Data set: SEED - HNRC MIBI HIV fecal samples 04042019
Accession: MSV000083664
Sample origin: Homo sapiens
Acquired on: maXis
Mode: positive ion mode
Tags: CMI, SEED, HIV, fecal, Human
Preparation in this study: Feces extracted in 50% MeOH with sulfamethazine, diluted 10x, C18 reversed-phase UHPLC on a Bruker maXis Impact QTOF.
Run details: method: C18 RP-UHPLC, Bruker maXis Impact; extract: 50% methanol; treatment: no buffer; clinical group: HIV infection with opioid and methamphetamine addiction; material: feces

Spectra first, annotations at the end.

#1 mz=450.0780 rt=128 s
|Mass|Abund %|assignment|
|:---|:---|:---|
|370.1220|100|C19H20N3O3S+ loss of SO3|
|269.0726|66|C15H13N2OS+ loss of C4H7NO5S|
|226.0307|27||
|371.1216|17|C19H19N2O6+ loss of HNS2|
|191.1018|15||
|270.0772|11||
|203.1029|10||
|295.0894|10|C17H15N2OS+ loss of C2H5NO5S|
|84.0803|9|C5H10N+|
|349.0427|8||
|300.1564|7||
|450.0725|7|precursor|
|217.1337|7|C13H17N2O+|
|120.0827|6||
|188.0752|5||
#2 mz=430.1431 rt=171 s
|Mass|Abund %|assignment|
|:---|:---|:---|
|237.1013|100|C15H13N2O+ loss of C6H11NO4S|
|382.1760|25|C21H24N3O4+ loss of OS|
|238.1049|15||
|263.1176|9||
|430.1419|9|precursor|
|285.0701|5||
|172.0947|4||
|383.1785|3||
|86.0960|3||
|286.0733|2||
|185.1593|2||
|146.0795|1||
|311.0820|1||
|239.1090|1||
|380.1597|1||
|287.0715|1||
|384.1808|1||
|235.0849|1||
#3 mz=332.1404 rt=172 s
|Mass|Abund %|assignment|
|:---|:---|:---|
|245.1082|100|C14H14FN2O+ loss of C3H5NO2|
|288.1502|76|C16H19FN3O+ loss of CO2|
|314.1297|52|C17H17FN3O2+ loss of H2O|
|332.1402|38|precursor|
|204.0688|23|C11H9FN2O+•|
|231.0564|22|C12H8FN2O2+ loss of C5H11NO|
|205.0761|19||
|231.0925|16|C13H12FN2O+ loss of C4H7NO2|
|203.0615|16|C11H8FN2O+ loss of C6H11NO2|
|246.1114|15||
|268.1440|12||
|289.1535|12||
|315.1325|9||
|191.0610|7|C10H8FN2O+ loss of C7H11NO2|
|286.1342|5|C16H17FN3O+ loss of CH2O2|
|189.0454|5|C10H6FN2O+ loss of C7H13NO2|
|232.0946|4||
|217.0776|4||
|219.0919|3||
|218.0843|3||
|227.1023|3||
|232.0595|3||
#4 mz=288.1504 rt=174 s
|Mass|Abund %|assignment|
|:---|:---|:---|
|288.1497|100|precursor|
|245.1077|89|C14H14FN2O+ loss of C2H5N|
|204.0695|31|C11H9FN2O+•|
|231.0930|23|C13H12FN2O+ loss of C3H7N|
|203.0603|20|C11H8FN2O+ loss of C5H11N|
|205.0776|17||
|268.1447|13|C16H18N3O+ loss of HF|
|246.1111|12||
|189.0472|11||
|176.0729|8||
|217.0904|8||
|191.0627|8||
|232.0873|6|C12H11FN3O+ loss of C4H8|
|192.0650|6||
|219.0898|6||
|269.1478|5||
|227.1030|5||
|202.0616|4||
|257.1010|4||
|174.0718|4||
|86.0970|4|C5H12N+|
|226.1001|4||
#5 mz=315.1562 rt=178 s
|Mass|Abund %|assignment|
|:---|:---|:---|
|191.1036|100|C8H11N6+ loss of C7H8O2|
|150.0647|15||
|174.0771|11|C8H8N5+ loss of C7H11NO2|
|192.1062|9||
|134.0453|4|C5H4N5+ loss of C10H15NO2|
|315.1577|4|precursor|
|164.0941|3||
|93.0329|3||
|163.0717|2||
|125.0601|2||
|97.0631|2||
|149.0799|2||
|151.0656|1||
|109.0508|1||
|175.0769|1||
|231.0576|1||
#6 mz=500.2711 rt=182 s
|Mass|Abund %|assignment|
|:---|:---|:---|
|86.0959|100|C5H12N+|
|286.1395|68|C12H20N3O5+|
|258.1434|47|C11H20N3O4+|
|116.0690|35||
|173.0560|30|C6H9N2O4+|
|215.1395|24||
|357.2124|20|C16H29N4O5+ loss of C6H9NO3|
|145.0591|13||
|272.1250|12||
|287.1373|12||
|385.2032|11||
|259.1487|10||
|87.1005|8||
|240.1367|7|C16H18NO+|
|358.2155|7||
|185.1679|6||
|227.1014|6|C10H15N2O4+|
|167.0735|6||
|117.0721|6||
|161.0572|6||
|127.0518|5||
#7 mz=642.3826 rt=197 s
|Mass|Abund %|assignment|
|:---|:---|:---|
|325.1873|100||
|187.1074|97|C8H15N2O3+|
|242.1495|91|C11H20N3O3+|
|343.1967|72||
|214.1543|56|C10H20N3O2+|
|438.2717|43|C26H36N3O3+|
|326.1778|38|C9H24N7O6+|
|456.2811|32|C21H38N5O6+ loss of C8H14N2O3|
|197.1293|31||
|225.1235|29|C11H17N2O3+|
|307.1758|29|C15H23N4O3+|
|308.1618|27||
|344.2023|23||
|86.0961|23|C5H12N+|
|439.2735|18||
|281.1606|17|C13H21N4O3+|
|300.1941|16|C19H26NO2+|
|196.1442|15|C10H18N3O+|
|243.1532|15||
|224.1400|14|C13H20O3+•|
|101.0691|11||
|393.2504|11|C22H35NO5+•|
#8 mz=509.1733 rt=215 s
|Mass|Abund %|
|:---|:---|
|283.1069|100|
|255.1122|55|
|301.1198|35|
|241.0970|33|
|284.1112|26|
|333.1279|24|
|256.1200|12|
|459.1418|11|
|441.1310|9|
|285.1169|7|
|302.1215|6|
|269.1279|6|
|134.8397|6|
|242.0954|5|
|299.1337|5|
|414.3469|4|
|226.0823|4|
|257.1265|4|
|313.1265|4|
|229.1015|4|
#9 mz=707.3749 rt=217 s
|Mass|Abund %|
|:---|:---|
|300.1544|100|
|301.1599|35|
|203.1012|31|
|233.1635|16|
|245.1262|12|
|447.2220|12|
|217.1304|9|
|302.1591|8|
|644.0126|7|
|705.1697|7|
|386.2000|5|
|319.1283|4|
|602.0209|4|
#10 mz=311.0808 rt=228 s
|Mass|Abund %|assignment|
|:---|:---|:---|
|156.0761|100|C6H10N3O2+ loss of C6H5NO2S|
|156.0110|41|C6H6NO2S+ loss of C6H9N3O2|
|108.0438|39|C6H6NO+|
|311.0793|17|precursor|
|92.0489|16|C6H6N+|
|245.1031|11|C12H13N4O2+ loss of H2O2S|
|154.0607|11|C6H8N3O2+ loss of C6H7NO2S|
|218.0224|8|C6H8N3O4S+ loss of C6H7N|
|173.0580|8||
|157.0785|7||
|155.0682|6||
|230.0788|5||
|141.0515|4||
|127.0500|3||
|157.0131|3||
|109.0465|3||
|93.0550|1||
|158.0079|1||
|124.0513|1||
|157.0465|1||
|140.0458|1||
|125.0569|1||
#11 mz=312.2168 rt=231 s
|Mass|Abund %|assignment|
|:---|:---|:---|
|85.0277|100|C4H5O2+|
|123.1162|76|C9H15+ loss of C8H15NO4|
|312.2161|47|precursor|
|240.0516|26||
|253.1433|25|C14H21O4+ loss of C3H9N|
|81.0686|16|C6H9+|
|238.0537|15||
|144.1028|12||
|124.1202|8||
|151.1102|7|C10H15O+ loss of C7H15NO3|
|156.0759|7||
|254.1485|5||
|275.0237|5||
|241.0533|4||
|86.0290|4||
|92.0500|3||
|107.0843|3||
|160.9732|3||
|95.0850|2||
#12 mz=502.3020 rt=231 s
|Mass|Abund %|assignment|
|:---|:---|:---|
|159.0907|100|C10H11N2+|
|301.1541|49|C17H21N2O3+|
|148.0052|13||
|144.0810|13|C10H10N+|
|157.1332|13|C8H17N2O+|
|132.0804|12|C9H10N+|
|160.0937|11||
|318.1794|7|C17H24N3O3+ loss of C9H16N2O2|
|86.0965|7|C5H12N+|
|273.1592|6|C16H21N2O2+|
|130.0650|6|C9H8N+|
|499.2179|5||
|392.1659|5||
|297.1320|5|C16H17N4O2+|
|295.2043|4|C21H27O+|
#13 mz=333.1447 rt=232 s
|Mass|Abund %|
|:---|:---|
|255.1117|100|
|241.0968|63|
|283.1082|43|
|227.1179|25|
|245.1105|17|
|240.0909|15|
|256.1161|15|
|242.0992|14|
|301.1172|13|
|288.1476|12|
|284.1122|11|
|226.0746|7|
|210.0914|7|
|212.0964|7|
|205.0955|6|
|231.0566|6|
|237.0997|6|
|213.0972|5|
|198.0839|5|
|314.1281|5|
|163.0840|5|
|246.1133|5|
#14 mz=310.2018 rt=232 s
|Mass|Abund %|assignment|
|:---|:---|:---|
|238.0543|100||
|85.0282|87|C4H5O2+|
|240.0516|41||
|203.0878|18||
|239.0607|15||
|121.0999|15|C9H13+ loss of C8H15NO4|
|149.0936|13||
|144.1018|11|C7H14NO2+ loss of C10H14O2|
|251.1255|11|C14H19O4+ loss of C3H9N|
|123.1165|10|C9H15+ loss of C8H13NO4|
|81.0701|9|C6H9+|
|79.0552|9||
|310.1989|6|precursor|
|156.0785|6||
|275.0244|6||
|202.0800|5||
|273.0253|5||
|274.0269|5||
|95.0852|5|C7H11+|
|241.0557|5||
#15 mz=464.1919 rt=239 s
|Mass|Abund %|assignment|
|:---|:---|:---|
|203.0698|100|C12H11O3+|
|288.1592|100|C17H22NO3+ loss of C6H8O6|
|289.1625|18||
|137.0592|18|C8H9O2+|
|204.0734|14||
|464.1908|4|precursor|
|175.0745|4||
|171.0442|3||
|112.0754|2||
|161.0586|2||
|143.0488|2||
|290.1656|2||
|151.0990|2||
|323.1826|1||
|138.0629|1||
|199.1460|1||
|160.0509|1||
|141.0185|1||
|188.0441|1||
#16 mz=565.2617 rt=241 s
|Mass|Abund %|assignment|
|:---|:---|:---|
|389.2299|100||
|565.2618|95|precursor|
|390.2329|27||
|199.0213|8|C6H8NaO6+|
|391.2351|3||
|407.2435|2||
|562.4036|2||
|563.3864|2||
|371.2183|2||
|389.1663|2||
|86.0940|2||
|181.0105|2||
|408.2409|1||
|217.0304|1||
|563.3498|1||
#17 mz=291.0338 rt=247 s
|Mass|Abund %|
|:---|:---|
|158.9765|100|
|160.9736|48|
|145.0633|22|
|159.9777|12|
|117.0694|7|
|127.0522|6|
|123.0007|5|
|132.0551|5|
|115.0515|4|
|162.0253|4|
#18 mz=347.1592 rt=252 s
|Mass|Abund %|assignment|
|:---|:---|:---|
|191.0814|100|C10H11N2O2+ loss of C8H12O3|
|174.0909|93|C11H12NO+ loss of C7H11NO4|
|148.0746|59|C9H10NO+ loss of C9H13NO4|
|136.0757|41|C8H10NO+|
|231.1122|40|C13H15N2O2+ loss of C5H8O3|
|162.0908|36|C10H12NO+ loss of C8H11NO4|
|215.1173|34|C13H15N2O+ loss of C5H8O4|
|269.1273|34|C16H17N2O2+ loss of C2H6O3|
|189.1035|34||
|173.0765|29||
|226.1053|29|C11H16NO4+ loss of C7H7NO|
|188.0712|29||
|216.1029|24||
|138.0546|24|C7H8NO2+|
|160.0761|23||
|232.1165|22|C10H18NO5+ loss of C8H5N|
|146.0966|21|C10H12N+|
|241.1324|20|C15H17N2O+ loss of C3H6O4|
|214.1103|20|C13H14N2O+•|
|172.0762|20||
|115.0385|19|C5H7O3+|
|188.1000|19||
#19 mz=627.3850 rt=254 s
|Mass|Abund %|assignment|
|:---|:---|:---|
|229.1543|100|C11H21N2O3+|
|272.1748|88|C16H22N3O+|
|300.1699|49|C17H22N3O2+|
|624.0317|34||
|230.1577|18||
|273.1764|16||
|328.2204|14||
|301.1739|11||
|399.2348|9||
|255.1509|8||
|625.0357|8||
|159.0895|8||
|70.0645|7|C4H8N+|
|227.1551|6||
|130.0654|5|C9H8N+|
|183.1480|4|C10H19N2O+|
|158.0822|4||
|197.1284|4|C10H17N2O2+|
|187.0853|4||
|400.2399|4||
|383.2158|4||
|184.1103|3||
#20 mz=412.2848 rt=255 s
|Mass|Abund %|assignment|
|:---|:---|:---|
|199.1470|100|C15H19+|
|161.1320|94|C12H17+|
|159.1161|65|C12H15+|
|145.1002|60|C11H13+|
|133.1011|53|C10H13+|
|147.1154|48|C11H15+|
|157.0998|40|C12H13+|
|105.0684|35||
|213.1633|33|C16H21+ loss of C10H17NO3|
|119.0845|33|C9H11+|
|131.0855|32|C10H11+|
|163.1118|32|C11H15O+|
|173.1327|31|C13H17+|
|158.0823|30||
|337.2518|28|C24H33O+ loss of C2H5NO2|
|211.1479|28|C16H19+|
|339.2679|22|C24H35O+ loss of C2H3NO2|
|107.0839|22||
|91.0536|22|C7H7+|
|187.1472|21|C14H19+|
|185.1324|21|C14H17+|
|197.1316|20|C15H17+|
#21 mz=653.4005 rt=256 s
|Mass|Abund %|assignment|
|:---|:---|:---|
|204.0866|100|C8H14NO5+|
|138.0545|53|C7H8NO2+|
|168.0658|41|C8H10NO3+|
|186.0762|35|C8H12NO4+|
|412.2855|22||
|126.0552|21|C6H8NO2+|
|144.0657|16|C6H10NO3+|
|414.3016|11||
|158.0795|9||
|161.1296|8||
|139.0584|8||
|205.0898|8||
|337.2522|6|C24H33O+|
|222.0988|6||
|299.1392|6|C17H19N2O3+|
|413.2875|6||
|84.0436|5|C4H6NO+|
|169.0718|5||
|187.0735|4||
|175.1447|4||
|619.2078|4||
|173.1284|4||
#22 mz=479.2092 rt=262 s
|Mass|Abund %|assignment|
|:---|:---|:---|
|268.1333|100|C17H18NO2+|
|238.1221|92|C16H16NO+|
|239.1243|17||
|211.1120|16|C15H15O+|
|269.1357|15||
|224.0856|14||
|410.2691|12||
|479.2083|12|precursor|
|210.0899|12|C14H12NO+|
|212.1083|9||
|449.1976|9|C27H30ClN2O2+ loss of CH2O|
|182.0974|8||
|428.2793|7||
|335.2359|6|C24H31O+ loss of C4HClN2O2|
|181.1004|6|C14H13+|
|226.0792|5||
|158.0796|4|C7H12NO3+|
|317.2225|4||
|148.0750|4|C9H10NO+|
|476.1743|4||
|161.1337|4||
|117.0693|4|C9H9+|
#23 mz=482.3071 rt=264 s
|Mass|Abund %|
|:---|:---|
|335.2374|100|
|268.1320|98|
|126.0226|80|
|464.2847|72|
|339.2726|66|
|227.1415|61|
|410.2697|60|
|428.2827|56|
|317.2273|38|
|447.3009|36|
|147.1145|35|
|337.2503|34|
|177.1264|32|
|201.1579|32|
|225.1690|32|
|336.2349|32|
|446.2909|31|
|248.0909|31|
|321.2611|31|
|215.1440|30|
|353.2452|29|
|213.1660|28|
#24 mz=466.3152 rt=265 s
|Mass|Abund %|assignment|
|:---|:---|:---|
|335.2360|100|C24H31O+ loss of C2H13NO5|
|317.2262|51|C24H29+ loss of C2H15NO6|
|227.1424|40|C16H19O+|
|336.2397|27||
|353.2480|26||
|253.1575|22|C18H21O+|
|410.2701|22||
|209.1315|21|C16H17+|
|428.2790|20||
|235.1493|14||
|318.2282|14||
|183.1162|12|C14H15+|
|199.1470|10|C15H19+|
|158.0794|9||
|157.0995|9||
|354.2513|9||
|185.1322|8|C14H17+|
|169.1018|7||
|293.2271|7||
|254.1639|7||
|197.1319|7|C15H17+|
|429.2785|7||
#25 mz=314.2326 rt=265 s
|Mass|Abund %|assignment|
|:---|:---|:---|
|85.0279|100|C4H5O2+|
|314.2314|19|precursor|
|255.1579|17|C14H23O4+ loss of C3H9N|
|157.0496|15|C7H9O4+ loss of C10H23N|
|227.1162|13||
|144.1021|12|C7H14NO2+ loss of C10H18O2|
|153.1263|11|C10H17O+ loss of C7H15NO3|
|243.1115|10||
|255.1123|10||
|171.1371|8|C10H19O2+ loss of C7H13NO2|
|86.0318|5||
|212.0927|4||
|210.0894|4||
|269.1271|4||
|211.0937|3||
|226.1084|3||
|199.1213|3||
|213.1021|3||
|287.1376|3||
|272.1168|2||
|228.1222|2||
|244.1151|2||

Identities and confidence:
1 (450.0780): Ion C19H20N3O6S2+, likely [M+H]+ of C19H19N3O6S2; structure open. Class: Benzothiazepines.
2 (430.1431): Ion C21H24N3O5S+, likely [M+H]+ of C21H23N3O5S; structure open. Class: Benzothiazepines.
Ranked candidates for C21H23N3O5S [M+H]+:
- O=C(O)COCCN1CCN(C2=Nc3ccc(O)cc3S(=O)c3ccccc32)CC1 (in silico): 20%
- none of these: 80%
3 (332.1404): The ion is C17H19FN3O3+. Class: Quinolines and derivatives.
4 (288.1504): The ion is C16H19FN3O+. May be an in-source fragment.
5 (315.1562): Ion C15H19N6O2+, likely [M+H]+ of C15H18N6O2; structure open. Estimated probability 0.93.
Ranked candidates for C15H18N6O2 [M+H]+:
- COC(=O)C1C=CC(n2cnc3c(NC4CC4)nc(N)nc32)C1 (in silico): 17%
- none of these: 83%
6 (500.2711): Ion C22H38N5O8+, likely [M+H]+ of C22H37N5O8; structure open. Class: Polypeptides. Estimated probability 0.97.
Ranked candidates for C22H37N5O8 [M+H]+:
- CCC(C)C(NC(=O)CNC(=O)C(N)CC(=O)O)C(=O)NC(C(=O)N1CCCC1C(=O)O)C(C)C (in silico): 12%
- none of these: 88%
7 (642.3826): Ion C29H52N7O9+, likely [M+H]+ of C29H51N7O9; structure open.
8 (509.1733): Not annotated.
9 (707.3749): No confident match or formula.
10 (311.0808): The ion is C12H15N4O4S+. Class: Benzene and substituted derivatives. Estimated probability 1.00.
11 (312.2168): Lipid: CAR 10:2 (C17H29NO4, [M+H]+).
12 (502.3020): Ion C26H40N5O5+, likely [M+H]+ of C26H39N5O5; structure open. Class: Polypeptides.
13 (333.1447): No confident match or formula.
14 (310.2018): Fragments are those of a acylcarnitine. Mass fits CAR 10:3, C17H27NO4, as [M+H]+. The chain is known only by its carbons and double bonds.
15 (464.1919): Ion C23H30NO9+, likely [M+H]+ of C23H29NO9; structure open. Class: Organooxygen compounds.
Ranked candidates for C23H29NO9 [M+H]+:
- COc1cc(C=CC=CC(=O)N2CCCCC2)ccc1OC1OC(C(=O)O)C(O)C(O)C1O (in silico): 21%
- COc1ccc(C=CC=CC(=O)N2CCCCC2)cc1OC1OC(C(=O)O)C(O)C(O)C1O (in silico): 3%
- none of these: 76%
16 (565.2617): Ion C27H42NaO11+, likely [M+Na]+ of C27H42O11; structure open. Class: Steroids and steroid derivatives. Estimated probability 0.99.
Ranked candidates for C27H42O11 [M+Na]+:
- Cortolone-3-glucuronide, CC12CC(OC3OC(C(=O)O)C(O)C(O)C3O)CCC1CCC1C2C(=O)CC2(C)C1CCC2(O)C(O)CO: 21%
- CC12CCC(O)CC1CCC1C2C(O)CC2(C)C1CCC2(O)C(=O)COC1OC(C(=O)O)C(O)C(O)C1O: 11%
- CC12CCC(OC3OC(C(=O)O)C(O)C(O)C3O)CC1CCC1C2C(O)CC2(C)C1CCC2(O)C(=O)CO: 8%
- CC12CC(=O)C(OC3OC(C(=O)O)C(O)C(O)C3O)CC1CCC1C2C(O)CC2(C)C1CCC2(O)CCO: 5%
- none of these: 55%
17 (291.0338): No confident match or formula.
18 (347.1592): The ion is C18H23N2O5+.
19 (627.3850): Ion C33H51N6O6+, likely [M+H]+ of C33H50N6O6; structure open. Class: Polypeptides. Estimated probability 0.98.
20 (412.2848): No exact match. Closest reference: Glycoursodeoxycholic acid, CC(CCC(=O)NCC(=O)O)C1CCC2C3C(O)CC4CC(O)CCC4(C)C3CCC12C ([M+H-2H2O]+ 414.3003), shifted by -2.0157 (-H2). That gives C26H38NO3+. The link is tentative. May be an in-source fragment of 21.
21 (653.4005): Ion C34H57N2O10+, likely [M+H]+ of C34H56N2O10; structure open. Class: Steroids and steroid derivatives.
Ranked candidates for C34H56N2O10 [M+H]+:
- CC(=O)NC1C(OC2CC3CC(O)CCC3(C)C3CCC4(C)C(C(C)CCC(=O)NCC(=O)O)CCC4C23)OC(CO)C(O)C1O: 30%
- CC(=O)NC1C(OC2CCC3(C)C(C2)CC(O)C2C3CCC3(C)C(C(C)CCC(=O)NCC(=O)O)CCC23)OC(CO)C(O)C1O: 20%
- none of these: 50%
22 (479.2092): Ion C28H32ClN2O3+, likely [M+H]+ of C28H31ClN2O3; structure open. Class: Benzene and substituted derivatives. Estimated probability 0.96.
23 (482.3071): Not annotated.
24 (466.3152): The ion is C26H44NO6+. Class: Steroids and steroid derivatives. Estimated probability 0.98.
25 (314.2326): Level 3: CAR 10:1 | C17H31NO4 | [M+H]+.
